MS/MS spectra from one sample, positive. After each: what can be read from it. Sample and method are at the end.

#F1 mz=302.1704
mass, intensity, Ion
84.0465, 57, 
86.0598, 464, C4H8NO+
86.0966, 729, C5H12N+
120.0799, 55, 
132.0655, 1000, C5H10NO3+ loss of C8H14N2O2
143.1180, 632, C7H15N2O+ loss of C6H9NO4
155.1195, 53, 
173.0896, 61, 
177.0992, 54, 
183.1514, 93, 
185.1019, 56, 
187.1054, 56, 
215.0833, 155, 
216.0899, 65, 
Interpretation: Ion C13H24N3O5+, likely [M+H]+ of C13H23N3O5; structure open. Likely class: Carboxylic acids and derivatives. Retention time: 1.7 min.
Structure candidates for C13H23N3O5 [M+H]+, most likely first: CC(C)CC(NC(=O)CN)C(=O)N1CC(O)CC1C(=O)O (0.27) | CCC(C)C(NC(=O)CN)C(=O)N1CC(O)CC1C(=O)O (in silico) (0.06) | none of these (0.67)

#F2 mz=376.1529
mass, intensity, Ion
84.0441, 225, C4H6NO+
84.0804, 366, C5H10N+
86.0964, 242, C5H12N+
102.0555, 219, C4H8NO2+
104.0527, 237, C4H10NS+
110.0712, 342, C5H8N3+
116.0710, 732, C5H10NO2+
120.0821, 115, 
129.1022, 331, C6H13N2O+
136.0754, 164, C8H10NO+
167.0817, 1000, C8H11N2O2+
168.0863, 120, 
185.0928, 940, C8H13N2O3+ loss of C7H13NO3S
233.0963, 423, C9H17N2O3S+ loss of C6H9NO3
Interpretation: Ion C15H26N3O6S+, likely [M+H]+ of C15H25N3O6S; structure open. Retention time: 2.3 min.
Structure candidates for C15H25N3O6S [M+H]+, most likely first: Glu-Met-Pro, CSCCC(NC(=O)C(N)CCC(=O)O)C(=O)N1CCCC1C(=O)O (0.48) | none of these (0.52)

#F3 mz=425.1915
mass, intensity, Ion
116.0705, 216, C5H10NO2+
120.0808, 302, C8H10N+
136.0759, 90, C8H10NO+
198.0911, 214, C13H12NO+
202.0866, 89, C12H12NO2+
228.1013, 88, C14H14NO2+ loss of C6H15NO6
246.1120, 183, C14H16NO3+ loss of C6H13NO5
263.1404, 142, C14H19N2O3+ loss of C6H10O5
264.1236, 1000, C14H18NO4+ loss of C6H11NO4
265.1266, 189, 
341.1492, 689, C19H21N2O4+ loss of CH8O4
342.1527, 137, 
389.1699, 405, C20H25N2O6+ loss of 2 H2O
390.1742, 108, 
Interpretation: Ion C20H29N2O8+, likely [M+H]+ of C20H28N2O8; structure open. Retention time: 2.5 min.
Structure candidates for C20H28N2O8 [M+H]+, most likely first: O=C(CNC(Cc1ccccc1)C(=O)N1CCCC1C(=O)O)C(O)C(O)C(O)CO (in silico) (0.19) | O=C(O)C1CCCN1C(=O)C(Cc1ccccc1)NCC1(O)OC(CO)C(O)C1O (in silico) (0.04) | none of these (0.77)

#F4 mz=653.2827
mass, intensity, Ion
84.0437, 84, C4H6NO+
86.0963, 105, C5H12N+
101.0717, 91, C4H9N2O+
120.0803, 210, C8H10N+
146.0660, 95, 
155.0818, 91, C7H11N2O2+
213.1249, 1000, 
214.1279, 169, 
229.1557, 97, C11H21N2O3+
230.1167, 85, 
233.1337, 84, 
245.1287, 93, 
251.1237, 133, 
440.2468, 141, 
Interpretation: Best formula C36H39F3N2O6 as [M+H]+; not identified further. Retention time: 3.2 min.

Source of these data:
Source given for the study: multiple bacteria species
Instrument: maXis
Run details: method: polar C18 reverse phase, positive ESI, maXis Q-ToF; time: 72 h anaerobic incubation; material: bacterial culture; extract: methanol; strain: Bacteroides sp. D20; medium: reinforced clostridial medium with bile salts
Data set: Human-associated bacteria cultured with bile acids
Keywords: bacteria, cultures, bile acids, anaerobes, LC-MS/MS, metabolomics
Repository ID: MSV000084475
